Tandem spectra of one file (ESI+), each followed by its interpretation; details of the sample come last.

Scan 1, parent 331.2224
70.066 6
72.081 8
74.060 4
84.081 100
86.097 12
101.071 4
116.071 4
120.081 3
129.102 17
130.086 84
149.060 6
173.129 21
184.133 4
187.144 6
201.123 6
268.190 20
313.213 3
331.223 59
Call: Ion C16H31N2O5+, likely [M+H]+ of C16H30N2O5; structure open. Class: Carboxylic acids and derivatives. RT = 2.2 min.
Ranked candidates for C16H30N2O5 [M+H]+: 0.12 NC(CCCCNC(=O)CCCCCCCCC(=O)O)C(=O)O (in silico); 0.07 NCCCCC(NC(=O)CCCCCCCCC(=O)O)C(=O)O (in silico); 0.81 none of these
Peaks: 70.066 C4H8N+; 72.081 C4H10N+; 84.081 C5H10N+; 86.097 C5H12N+; 101.071 C4H9N2O+; 129.102 C6H13N2O+; 130.086 C6H12NO2+; 149.060 C9H9O2+ loss of C7H22N2O3; 173.129 C8H17N2O2+ loss of C8H14O3; 187.144 C9H19N2O2+ loss of C7H12O3; 201.123 C9H17N2O3+ loss of C7H14O2; 268.190 C15H26NO3+ loss of CH5NO2; 331.223 C16H31N2O5+ (precursor)

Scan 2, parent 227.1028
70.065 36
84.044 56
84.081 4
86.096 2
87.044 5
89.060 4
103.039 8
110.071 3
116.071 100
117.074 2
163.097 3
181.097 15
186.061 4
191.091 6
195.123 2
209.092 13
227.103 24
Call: PyroGlu-Pro, C10H14N2O4, [M+H]+, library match (level 2). SMILES O=C1CCC(C(=O)N2CCCC2C(=O)O)N1 Regioisomers cannot be ruled out by MS2. RT = 0.5 min.
Peaks: 70.065 C4H8N+ pyrrolinium (proline/pyrrolidine immonium); 84.044 C4H6NO+ (piece *C1CCC(=O)N1); 84.081 C5H10N+ loss of C5H5NO4; 116.071 C5H10NO2+ loss of C5H5NO2; 181.097 C9H13N2O2+ loss of CH2O2; 209.092 C10H13N2O3+ loss of H2O; 227.103 C10H15N2O4+ (precursor)

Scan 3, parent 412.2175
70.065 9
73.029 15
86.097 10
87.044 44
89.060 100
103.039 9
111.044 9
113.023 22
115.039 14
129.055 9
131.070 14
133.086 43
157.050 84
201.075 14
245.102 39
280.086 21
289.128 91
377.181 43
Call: Ion C17H34NO10+, likely [M+NH4]+ of C17H30O10; structure open. RT = 2.8 min.
Peaks: 73.029 C3H5O2+; 87.044 C4H7O2+; 89.060 C4H9O2+; 103.039 C4H7O3+; 111.044 C6H7O2+; 113.023 C5H5O3+; 115.039 C5H7O3+; 129.055 C6H9O3+; 131.070 C6H11O3+; 157.050 C7H9O4+; 201.075 C9H13O5+; 377.181 C17H29O9+ loss of H2O + NH3

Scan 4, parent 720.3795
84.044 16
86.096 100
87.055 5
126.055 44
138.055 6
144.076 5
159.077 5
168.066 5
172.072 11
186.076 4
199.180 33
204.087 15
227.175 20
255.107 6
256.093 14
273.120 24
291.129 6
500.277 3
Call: Ion C30H54N7O13+, likely [M+H]+ of C30H53N7O13; structure open. Class: Polypeptides. RT = 1.8 min.
Peaks: 84.044 C4H6NO+; 86.096 C5H12N+; 87.055 C3H7N2O+; 126.055 C6H8NO2+; 138.055 C7H8NO2+; 144.076 C5H10N3O2+; 159.077 C6H11N2O3+; 168.066 C8H10NO3+; 172.072 C6H10N3O3+; 199.180 C11H23N2O+; 227.175 C12H23N2O2+; 255.107 C9H19O8+; 273.120 C10H17N4O5+; 291.129 C10H19N4O6+

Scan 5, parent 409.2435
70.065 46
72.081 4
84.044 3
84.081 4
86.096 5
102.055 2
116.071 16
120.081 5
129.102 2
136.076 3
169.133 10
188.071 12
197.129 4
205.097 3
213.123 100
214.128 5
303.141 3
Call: Ion C20H33N4O5+, likely [M+H]+ of C20H32N4O5; structure open. RT = 1.0 min.
Ranked candidates for C20H32N4O5 [M+H]+: 0.08 CC(C)C(N)C(=O)N1CCCC1C(=O)N1CCCC1C(=O)N1CCCC1C(=O)O (in silico); 0.07 CC(C)C(NC(=O)C1CCCN1)C(=O)N1CCCC1C(=O)N1CCCC1C(=O)O (in silico); 0.85 none of these
Peaks: 70.065 C4H8N+; 86.096 C5H12N+; 116.071 C5H10NO2+; 120.081 C8H10N+; 169.133 C9H17N2O+; 188.071 C11H10NO2+; 213.123 C10H17N2O3+ loss of C10H16N2O2

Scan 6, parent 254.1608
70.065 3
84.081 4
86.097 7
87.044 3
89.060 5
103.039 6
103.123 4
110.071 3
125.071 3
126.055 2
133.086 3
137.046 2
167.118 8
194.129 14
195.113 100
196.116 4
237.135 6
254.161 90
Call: Ion formula C11H20N5O2+; adduct and structure open. Class: Carboxylic acids and derivatives. RT = 0.4 min.
Peaks: 84.081 C5H10N+ loss of C6H10N4O2; 86.097 C5H12N+ loss of C6H8N4O2; 167.118 C9H15N2O+ loss of C2H5N3O; 194.129 C10H16N3O+ loss of CH4N2O; 195.113 C10H15N2O2+ loss of CH5N3; 237.135 C11H17N4O2+ loss of NH3; 254.161 C11H20N5O2+ (precursor)

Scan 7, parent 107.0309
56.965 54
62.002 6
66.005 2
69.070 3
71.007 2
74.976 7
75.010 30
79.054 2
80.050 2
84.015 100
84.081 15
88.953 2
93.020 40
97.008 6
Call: Not annotated. RT = 1.9 min

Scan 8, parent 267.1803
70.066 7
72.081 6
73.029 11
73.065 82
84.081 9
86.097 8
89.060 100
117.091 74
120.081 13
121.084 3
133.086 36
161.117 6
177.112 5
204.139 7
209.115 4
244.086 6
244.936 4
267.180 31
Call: Level 3: related to the [M+H]+ ion of 2,5,8,11,14-Pentaoxahexadecan-16-ol, COCCOCCOCCOCCOCCO, with +CH2 (+14.0157 Da). 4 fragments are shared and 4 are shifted. Likely C12H26O6, observed as [M+H]+. Treat the relationship as a lead only. RT = 2.5 min.
Peaks: 73.065 C4H9O+ loss of C8H18O5; 89.060 C4H9O2+ loss of C8H18O4; 117.091 C6H13O2+ loss of C6H14O4; 161.117 C8H17O3+ loss of C4H10O3; 177.112 C8H17O4+ loss of C4H10O2; 267.180 C12H27O6+ (precursor)

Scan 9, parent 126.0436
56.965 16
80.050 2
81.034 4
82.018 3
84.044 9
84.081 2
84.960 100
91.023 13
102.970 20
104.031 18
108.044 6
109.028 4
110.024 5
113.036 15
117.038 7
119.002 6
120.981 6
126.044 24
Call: Not annotated. RT = 0.5 min

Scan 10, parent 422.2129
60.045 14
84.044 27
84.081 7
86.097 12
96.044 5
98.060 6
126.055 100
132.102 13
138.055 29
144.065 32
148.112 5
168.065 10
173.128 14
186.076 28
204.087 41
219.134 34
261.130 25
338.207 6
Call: Ion C17H32N3O9+, likely [M+H]+ of C17H31N3O9; structure open. RT = 0.6 min.
Ranked candidates for C17H31N3O9 [M+H]+: 0.07 CC(=O)NC1C(OCC(N)C(=O)NC(CC(C)C)C(=O)O)OC(CO)C(O)C1O (in silico); 0.07 CCC(C)C(NC(=O)C(N)COC1OC(CO)C(O)C(O)C1NC(C)=O)C(=O)O (in silico); 0.86 none of these
Peaks: 60.045 C2H6NO+; 84.044 C4H6NO+; 84.081 C5H10N+; 86.097 C5H12N+; 96.044 C5H6NO+; 98.060 C5H8NO+; 126.055 C6H8NO2+; 132.102 C6H14NO2+; 138.055 C7H8NO2+; 144.065 C6H10NO3+; 148.112 C10H14N+; 168.065 C8H10NO3+; 173.128 C8H17N2O2+; 186.076 C8H12NO4+; 204.087 C8H14NO5+; 219.134 C9H19N2O4+

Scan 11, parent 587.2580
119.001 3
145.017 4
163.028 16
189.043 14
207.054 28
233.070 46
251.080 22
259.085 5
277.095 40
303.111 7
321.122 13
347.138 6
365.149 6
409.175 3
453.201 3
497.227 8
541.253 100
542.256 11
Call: Not annotated. RT = 2.9 min

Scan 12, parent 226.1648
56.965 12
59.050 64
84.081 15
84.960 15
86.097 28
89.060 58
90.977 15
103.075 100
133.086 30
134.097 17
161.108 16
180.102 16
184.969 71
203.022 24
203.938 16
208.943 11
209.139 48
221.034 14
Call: Ion formula C9H24NO5+; adduct and structure open. RT = 1.1 min.
Peaks: 59.050 C3H7O+ loss of C6H17NO4; 89.060 C4H9O2+ loss of C5H15NO3; 103.075 C5H11O2+ loss of C4H13NO3; 209.139 C9H21O5+ loss of NH3

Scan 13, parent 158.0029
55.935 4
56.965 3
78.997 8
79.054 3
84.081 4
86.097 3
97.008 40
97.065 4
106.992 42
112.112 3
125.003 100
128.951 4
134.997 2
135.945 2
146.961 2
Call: No confident match or formula. RT = 2.4 min

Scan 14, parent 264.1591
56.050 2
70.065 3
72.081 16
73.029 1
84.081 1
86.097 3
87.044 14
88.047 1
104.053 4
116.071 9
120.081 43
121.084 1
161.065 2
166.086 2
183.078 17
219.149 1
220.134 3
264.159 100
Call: Ion formula C15H22NO3+; adduct and structure open. RT = 1.8 min.
Peaks: 70.065 C4H8N+ loss of C11H14O3; 72.081 C4H10N+ loss of C11H12O3; 86.097 C5H12N+ loss of C10H10O3; 87.044 C4H7O2+ loss of C11H15NO; 116.071 C5H10NO2+ loss of C10H12O; 120.081 C8H10N+ loss of C7H12O3; 166.086 C9H12NO2+ loss of C6H10O; 220.134 C13H18NO2+ loss of C2H4O; 264.159 C15H22NO3+ (precursor)

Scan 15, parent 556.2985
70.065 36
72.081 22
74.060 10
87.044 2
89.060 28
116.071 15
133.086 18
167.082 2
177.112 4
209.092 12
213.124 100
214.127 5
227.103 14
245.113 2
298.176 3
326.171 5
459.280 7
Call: Ion C25H42N5O9+, likely [M+H]+ of C25H41N5O9; structure open. Class: Polypeptides. RT = 2.5 min.
Ranked candidates for C25H41N5O9 [M+H]+: 0.20 CC(=O)NC(C(=O)NC(C(=O)NC(C(=O)N1CCCC1C(=O)N1CCCC1C(=O)O)C(C)C)C(C)O)C(C)O (in silico); 0.80 none of these
Peaks: 70.065 C4H8N+; 72.081 C4H10N+; 74.060 C3H8NO+; 89.060 C4H9O2+; 116.071 C5H10NO2+; 177.112 C8H17O4+; 209.092 C10H13N2O3+; 213.124 C10H17N2O3+; 227.103 C10H15N2O4+; 326.171 C15H24N3O5+; 459.280 C21H39N4O7+ loss of C4H3NO2

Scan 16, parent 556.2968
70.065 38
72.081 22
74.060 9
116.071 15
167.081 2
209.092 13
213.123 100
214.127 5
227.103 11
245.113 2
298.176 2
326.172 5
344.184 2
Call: Ion C25H42N5O9+, likely [M+H]+ of C25H41N5O9; structure open. Class: Polypeptides. RT = 2.0 min.
Ranked candidates for C25H41N5O9 [M+H]+: 0.20 CC(=O)NC(C(=O)NC(C(=O)NC(C(=O)N1CCCC1C(=O)N1CCCC1C(=O)O)C(C)C)C(C)O)C(C)O (in silico); 0.80 none of these
Peaks: 70.065 C4H8N+; 72.081 C4H10N+; 74.060 C3H8NO+; 116.071 C5H10NO2+; 209.092 C10H13N2O3+; 213.123 C10H17N2O3+; 227.103 C10H15N2O4+; 326.172 C15H24N3O5+

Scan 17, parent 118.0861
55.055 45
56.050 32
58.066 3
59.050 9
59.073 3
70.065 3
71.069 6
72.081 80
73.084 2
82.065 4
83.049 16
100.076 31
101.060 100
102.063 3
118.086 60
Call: Level 3: C5H11NO2 | [M+H]+ | 5-aminopentanoate or isomer | NCCCCC(=O)O Ambiguous: 3-Amino-2,2-dimethylpropanoic acid (CC(C)(CN)C(=O)O) fits too. RT = 0.3 min.
Peaks: 55.055 C4H7+ loss of CH5NO2; 56.050 C3H6N+ loss of C2H6O2; 58.066 C3H8N+ loss of C2H4O2; 59.050 C3H7O+ loss of C2H5NO; 72.081 C4H10N+ loss of CH2O2; 82.065 C5H8N+ loss of 2 H2O; 83.049 C5H7O+ loss of H2O + NH3; 100.076 C5H10NO+ loss of H2O; 101.060 C5H9O2+ loss of NH3; 118.086 C5H12NO2+ (precursor)

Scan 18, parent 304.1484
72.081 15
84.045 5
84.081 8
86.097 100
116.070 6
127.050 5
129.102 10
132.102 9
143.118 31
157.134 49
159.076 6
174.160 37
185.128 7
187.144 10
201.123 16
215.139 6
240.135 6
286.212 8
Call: Ion C12H22N3O6+, likely [M+H]+ of C12H21N3O6; structure open. RT = 0.4 min.
Peaks: 72.081 C4H10N+; 84.045 C4H6NO+; 84.081 C5H10N+; 86.097 C5H12N+; 116.070 C5H10NO2+ loss of C7H12N2O4; 127.050 C5H7N2O2+ loss of C7H15NO4; 129.102 C6H13N2O+ loss of C6H9NO5; 132.102 C6H14NO2+ loss of C6H8N2O4; 143.118 C7H15N2O+ loss of C5H7NO5; 157.134 C8H17N2O+ loss of C4H5NO5; 159.076 C6H11N2O3+ loss of C6H11NO3; 174.160 C8H20N3O+ loss of C4H2O5; 185.128 C9H17N2O2+ loss of C3H5NO4; 187.144 C9H19N2O2+ loss of C3H3NO4; 201.123 C9H17N2O3+ loss of C3H5NO3; 215.139 C10H19N2O3+ loss of C2H3NO3; 240.135 C11H18N3O3+ loss of CH2O2 + H2O

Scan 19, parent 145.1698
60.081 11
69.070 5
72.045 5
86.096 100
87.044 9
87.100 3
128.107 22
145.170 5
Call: Ion formula C8H21N2+; adduct and structure open. RT = 0.3 min.
Ranked candidates for C8H21N2 [M]+: 0.45 C[N+](C)(C)CCCCCN; 0.55 none of these
Peaks: 60.081 C3H10N+ loss of C5H11N; 69.070 C5H9+ loss of C3H12N2; 86.096 C5H12N+ loss of C3H9N; 145.170 C8H21N2+ (precursor)

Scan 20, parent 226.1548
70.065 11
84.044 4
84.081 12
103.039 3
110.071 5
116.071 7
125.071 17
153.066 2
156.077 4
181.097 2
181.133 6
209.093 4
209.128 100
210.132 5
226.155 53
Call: Ion formula C11H20N3O2+; adduct and structure open. RT = 0.4 min.
Peaks: 70.065 C4H8N+ loss of C7H12N2O2; 84.081 C5H10N+ loss of C6H10N2O2; 110.071 C5H8N3+ loss of C6H12O2; 116.071 C5H10NO2+ loss of C6H10N2; 125.071 C6H9N2O+ loss of C5H11NO; 181.133 C10H17N2O+ loss of CH3NO; 209.128 C11H17N2O2+ loss of NH3; 226.155 C11H20N3O2+ (precursor)

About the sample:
Sample origin: Homo sapiens
MS platform: Q Exactive
Study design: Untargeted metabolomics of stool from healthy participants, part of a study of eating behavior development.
Clinical group: healthy
Material: stool
Method: C18 RP-UHPLC, Q Exactive, positive mode
Extract: ethanol-water (9:1)
Project: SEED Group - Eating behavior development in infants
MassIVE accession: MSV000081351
